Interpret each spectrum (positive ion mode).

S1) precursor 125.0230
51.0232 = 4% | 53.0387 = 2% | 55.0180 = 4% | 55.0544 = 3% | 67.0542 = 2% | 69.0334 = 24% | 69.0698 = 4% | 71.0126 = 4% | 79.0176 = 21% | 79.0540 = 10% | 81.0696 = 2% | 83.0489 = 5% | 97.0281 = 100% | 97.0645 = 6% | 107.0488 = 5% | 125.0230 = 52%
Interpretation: Ion formula C6H5O3+; adduct and structure open. Retention time: 8 s.
Peak assignments: 55.0180: C3H3O+ (loss of C3H2O2); 69.0334: C4H5O+ (loss of C2O2); 71.0126: C3H3O2+ (loss of C3H2O); 79.0176: C5H3O+ (loss of CH2O2); 97.0281: C5H5O2+ (loss of CO); 125.0230: C6H5O3+ precursor

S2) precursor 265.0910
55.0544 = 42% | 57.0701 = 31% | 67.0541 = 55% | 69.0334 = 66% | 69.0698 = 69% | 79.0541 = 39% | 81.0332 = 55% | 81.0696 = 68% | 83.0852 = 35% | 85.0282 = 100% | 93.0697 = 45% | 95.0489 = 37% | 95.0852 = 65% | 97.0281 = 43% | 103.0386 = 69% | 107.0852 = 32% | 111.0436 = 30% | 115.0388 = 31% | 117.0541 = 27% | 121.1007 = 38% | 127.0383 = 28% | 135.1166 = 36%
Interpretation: Ion formula C10H17O8+; adduct and structure open. Retention time: 8 s.
Peak assignments: 55.0544: C4H7+; 57.0701: C4H9+; 67.0541: C5H7+; 69.0334: C4H5O+; 69.0698: C5H9+; 79.0541: C6H7+; 81.0332: C5H5O+; 81.0696: C6H9+; 83.0852: C6H11+; 85.0282: C4H5O2+; 93.0697: C7H9+; 95.0489: C6H7O+; 95.0852: C7H11+; 97.0281: C5H5O2+; 103.0386: C4H7O3+; 107.0852: C8H11+; 111.0436: C6H7O2+; 115.0388: C5H7O3+; 117.0541: C5H9O3+; 127.0383: C6H7O3+

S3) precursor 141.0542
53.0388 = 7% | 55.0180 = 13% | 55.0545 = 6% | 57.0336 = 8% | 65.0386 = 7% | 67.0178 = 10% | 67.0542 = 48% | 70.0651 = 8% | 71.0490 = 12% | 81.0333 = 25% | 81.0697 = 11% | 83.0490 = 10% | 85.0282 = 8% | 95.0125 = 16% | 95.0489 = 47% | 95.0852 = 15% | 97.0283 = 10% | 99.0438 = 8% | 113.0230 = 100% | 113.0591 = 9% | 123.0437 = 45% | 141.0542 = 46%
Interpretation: Ion formula C7H9O3+; adduct and structure open. Retention time: 8 s.
Peak assignments: 53.0388: C4H5+ (loss of C3H4O3); 55.0180: C3H3O+ (loss of C4H6O2); 55.0545: C4H7+ (loss of C3H2O3); 57.0336: C3H5O+ (loss of C4H4O2); 65.0386: C5H5+ (loss of C2H4O3); 67.0178: C4H3O+ (loss of C3H6O2); 67.0542: C5H7+ (loss of C2H2O3); 71.0490: C4H7O+ (loss of C3H2O2); 81.0333: C5H5O+ (loss of C2H4O2); 83.0490: C5H7O+ (loss of C2H2O2); 85.0282: C4H5O2+ (loss of C3H4O); 95.0125: C5H3O2+ (loss of C2H6O); 95.0489: C6H7O+ (loss of CH2O2); 97.0283: C5H5O2+ (loss of C2H4O); 99.0438: C5H7O2+ (loss of C2H2O); 113.0230: C5H5O3+ (loss of C2H4); 113.0591: C6H9O2+ (loss of CO); 123.0437: C7H7O2+ (loss of H2O); 141.0542: C7H9O3+ precursor

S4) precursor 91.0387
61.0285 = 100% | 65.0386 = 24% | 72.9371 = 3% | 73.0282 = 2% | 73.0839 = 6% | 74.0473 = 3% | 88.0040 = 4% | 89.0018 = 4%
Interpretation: Likely formula C3H6O3 ([M+H]+, ion C3H7O3+). Retention time: 11 s.
Peak assignments: 61.0285: C2H5O2+ (loss of CH2O)
Structure candidates for C3H6O3 [M+H]+, most likely first: 3-hydroxypropionic acid, O=C(O)CCO: 0.16; Dihydroxyacetone, O=C(CO)CO: 0.04; none of these: 0.80

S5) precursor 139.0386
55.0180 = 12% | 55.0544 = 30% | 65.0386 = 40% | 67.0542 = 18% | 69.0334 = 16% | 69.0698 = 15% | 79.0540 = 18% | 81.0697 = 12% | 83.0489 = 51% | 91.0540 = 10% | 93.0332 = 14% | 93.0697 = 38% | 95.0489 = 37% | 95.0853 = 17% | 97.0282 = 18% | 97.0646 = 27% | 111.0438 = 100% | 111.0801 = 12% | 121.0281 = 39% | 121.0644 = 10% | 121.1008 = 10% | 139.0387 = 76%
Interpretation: Ion formula C7H7O3+; adduct and structure open. Retention time: 11 s.
Peak assignments: 55.0180: C3H3O+ (loss of C4H4O2); 55.0544: C4H7+ (loss of C3O3); 65.0386: C5H5+ (loss of C2H2O3); 67.0542: C5H7+ (loss of C2O3); 69.0334: C4H5O+ (loss of C3H2O2); 83.0489: C5H7O+ (loss of C2O2); 93.0332: C6H5O+ (loss of CH2O2); 95.0489: C6H7O+ (loss of CO2); 97.0282: C5H5O2+ (loss of C2H2O); 111.0438: C6H7O2+ (loss of CO); 121.0281: C7H5O2+ (loss of H2O); 139.0387: C7H7O3+ precursor

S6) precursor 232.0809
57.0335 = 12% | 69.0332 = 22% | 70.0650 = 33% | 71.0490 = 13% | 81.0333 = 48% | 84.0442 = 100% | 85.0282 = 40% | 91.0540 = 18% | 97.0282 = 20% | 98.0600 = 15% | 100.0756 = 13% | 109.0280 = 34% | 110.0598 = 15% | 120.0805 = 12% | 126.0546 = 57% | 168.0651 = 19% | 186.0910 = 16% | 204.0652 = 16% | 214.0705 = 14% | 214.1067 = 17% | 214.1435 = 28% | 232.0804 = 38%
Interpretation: Ion formula C9H14NO6+; adduct and structure open. Retention time: 11 s.
Peak assignments: 57.0335: C3H5O+; 69.0332: C4H5O+; 70.0650: C4H8N+; 71.0490: C4H7O+; 81.0333: C5H5O+; 84.0442: C4H6NO+; 85.0282: C4H5O2+; 91.0540: C7H7+; 97.0282: C5H5O2+; 98.0600: C5H8NO+; 100.0756: C5H10NO+; 109.0280: C6H5O2+; 110.0598: C6H8NO+; 120.0805: C8H10N+; 126.0546: C6H8NO2+; 168.0651: C8H10NO3+ (loss of CH2O2 + H2O); 214.0705: C9H12NO5+ (loss of H2O); 232.0804: C9H14NO6+ precursor
Structure candidates for C9H15NO7 [M+H-H2O]+, most likely first: CC(=O)N(C=O)C1C(O)OC(CO)C(O)C1O: 0.08; CC(=O)NC1C(C(=O)O)OC(CO)C(O)C1O: 0.03; none of these: 0.89

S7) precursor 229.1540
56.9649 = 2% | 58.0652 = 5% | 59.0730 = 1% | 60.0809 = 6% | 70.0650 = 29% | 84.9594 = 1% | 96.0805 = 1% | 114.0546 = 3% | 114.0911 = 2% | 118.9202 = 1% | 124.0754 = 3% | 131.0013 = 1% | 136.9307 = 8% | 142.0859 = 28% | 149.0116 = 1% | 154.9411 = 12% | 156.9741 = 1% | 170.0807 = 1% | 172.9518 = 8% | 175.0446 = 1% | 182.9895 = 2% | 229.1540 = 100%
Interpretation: Ion formula C11H21N2O3+; adduct and structure open. Retention time: 19 s.
Peak assignments: 58.0652: C3H8N+; 60.0809: C3H10N+; 70.0650: C4H8N+; 114.0546: C5H8NO2+; 114.0911: C6H12NO+; 124.0754: C7H10NO+; 142.0859: C7H12NO2+ (loss of C4H9NO); 229.1540: C11H21N2O3+ precursor
Structure candidates for C11H20N2O3 [M]+, most likely first: Tmap, CC(C(=O)N1CCCC1C(=O)[O-])[N+](C)(C)C: 0.30; none of these: 0.70

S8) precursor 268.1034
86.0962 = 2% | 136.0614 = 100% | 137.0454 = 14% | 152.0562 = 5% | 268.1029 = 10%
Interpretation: C10H13N5O4, seen as [M+H]+; assigned to Adenosine, Nc1ncnc2c1ncn2C1OC(CO)C(O)C1O. Retention time: 24 s.
Peak assignments: 136.0614: C5H6N5+ protonated adenine; 137.0454: C5H5N4O+; 152.0562: C5H6N5O+; 268.1029: C10H14N5O4+ precursor
Structure candidates for C10H13N5O4 [M+H]+, most likely first: Adenosine, Nc1ncnc2c1ncn2C1OC(CO)C(O)C1O: 0.92; none of these: 0.08

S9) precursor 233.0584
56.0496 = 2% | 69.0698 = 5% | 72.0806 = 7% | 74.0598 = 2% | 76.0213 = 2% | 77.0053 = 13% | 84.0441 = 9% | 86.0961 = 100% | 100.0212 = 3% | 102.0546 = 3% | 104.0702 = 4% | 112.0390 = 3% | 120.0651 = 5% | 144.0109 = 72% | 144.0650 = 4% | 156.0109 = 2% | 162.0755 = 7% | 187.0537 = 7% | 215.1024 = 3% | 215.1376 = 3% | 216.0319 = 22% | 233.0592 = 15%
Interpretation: Likely formula C8H12N2O4S ([M+H]+, ion C8H13N2O4S+). Retention time: 26 s.
Peak assignments: 69.0698: C5H9+; 72.0806: C4H10N+; 77.0053: C2H5OS+; 84.0441: C4H6NO+; 86.0961: C5H12N+; 120.0651: C4H10NO3+; 144.0109: C5H6NO2S+ (loss of C3H7NO2); 162.0755: C6H12NO4+ (loss of C2HNS); 187.0537: C7H11N2O2S+ (loss of CH2O2); 216.0319: C8H10NO4S+ (loss of NH3); 233.0592: C8H13N2O4S+ precursor

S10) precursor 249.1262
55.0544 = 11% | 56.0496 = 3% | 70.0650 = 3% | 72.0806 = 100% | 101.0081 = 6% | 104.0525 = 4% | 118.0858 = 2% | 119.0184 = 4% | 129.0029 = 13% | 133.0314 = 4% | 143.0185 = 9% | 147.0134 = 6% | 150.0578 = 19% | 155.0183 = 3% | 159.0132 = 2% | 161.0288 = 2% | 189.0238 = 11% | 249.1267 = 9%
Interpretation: Likely formula C10H20N2O3S ([M+H]+, ion C10H21N2O3S+). Retention time: 30 s.
Peak assignments: 55.0544: C4H7+; 72.0806: C4H10N+; 104.0525: C4H10NS+; 133.0314: C5H9O2S+; 150.0578: C5H12NO2S+ (loss of C5H9NO); 249.1267: C10H21N2O3S+ precursor
Structure candidates for C10H20N2O3S [M+H]+, most likely first: CSCCC(NC(=O)C(N)C(C)C)C(=O)O: 0.30; none of these: 0.70

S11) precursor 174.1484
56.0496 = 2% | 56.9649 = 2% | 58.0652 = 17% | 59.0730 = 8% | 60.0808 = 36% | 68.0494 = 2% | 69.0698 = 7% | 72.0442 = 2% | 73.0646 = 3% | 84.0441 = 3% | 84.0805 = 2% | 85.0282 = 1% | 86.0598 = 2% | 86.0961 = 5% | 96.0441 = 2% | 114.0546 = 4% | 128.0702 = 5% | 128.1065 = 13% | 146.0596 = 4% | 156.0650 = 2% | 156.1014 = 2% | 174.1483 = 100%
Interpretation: Likely formula C9H19NO2 ([M+H]+, ion C9H20NO2+). Class: Carboxylic acids and derivatives. Retention time: 31 s.
Peak assignments: 56.0496: C3H6N+; 58.0652: C3H8N+; 60.0808: C3H10N+; 68.0494: C4H6N+; 69.0698: C5H9+; 72.0442: C3H6NO+; 73.0646: C4H9O+; 84.0441: C4H6NO+ (loss of C5H14O); 84.0805: C5H10N+ (loss of C4H10O2); 85.0282: C4H5O2+ (loss of C5H15N); 86.0598: C4H8NO+ (loss of C5H12O); 86.0961: C5H12N+ (loss of C4H8O2); 128.1065: C7H14NO+ (loss of C2H6O); 174.1483: C9H20NO2+ precursor
Structure candidates for C9H19NO2 [M+H]+, most likely first: 3-methyl-2-(trimethylammonio)pentanoate, CCC(C)C(C(=O)[O-])[N+](C)(C)C: 0.17; [(1S)-1-carboxy-3-methylbutyl]-trimethylazanium, CC(C)CC(C(=O)[O-])[N+](C)(C)C: 0.11; none of these: 0.72

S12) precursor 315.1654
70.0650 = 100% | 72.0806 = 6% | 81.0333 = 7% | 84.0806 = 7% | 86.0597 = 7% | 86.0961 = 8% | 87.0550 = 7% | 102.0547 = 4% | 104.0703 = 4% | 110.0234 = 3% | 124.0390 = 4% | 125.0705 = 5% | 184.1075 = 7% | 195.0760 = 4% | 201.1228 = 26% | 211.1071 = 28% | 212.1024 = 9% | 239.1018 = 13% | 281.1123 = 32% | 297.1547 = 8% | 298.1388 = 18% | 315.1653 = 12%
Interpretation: Likely formula C13H22N4O5 ([M+H]+, ion C13H23N4O5+). Retention time: 34 s.
Peak assignments: 70.0650: C4H8N+; 72.0806: C4H10N+; 81.0333: C5H5O+; 84.0806: C5H10N+; 86.0597: C4H8NO+; 86.0961: C5H12N+; 87.0550: C3H7N2O+; 102.0547: C4H8NO2+; 104.0703: C4H10NO2+; 125.0705: C6H9N2O+; 184.1075: C8H14N3O2+; 195.0760: C9H11N2O3+; 201.1228: C9H17N2O3+; 211.1071: C10H15N2O3+; 212.1024: C9H14N3O3+; 239.1018: C11H15N2O4+ (loss of C2H8N2O); 297.1547: C13H21N4O4+ (loss of H2O); 298.1388: C13H20N3O5+ (loss of NH3); 315.1653: C13H23N4O5+ precursor

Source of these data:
Organism or sample type: Mus musculus
Instrument: Q Exactive
Preparation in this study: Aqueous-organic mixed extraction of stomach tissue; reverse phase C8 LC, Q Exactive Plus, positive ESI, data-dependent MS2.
This injection: material: stomach tissue; method: C8 reverse phase, positive ESI, Q Exactive Plus, ddMS2
Study: Mice GIMap Stomach Positive
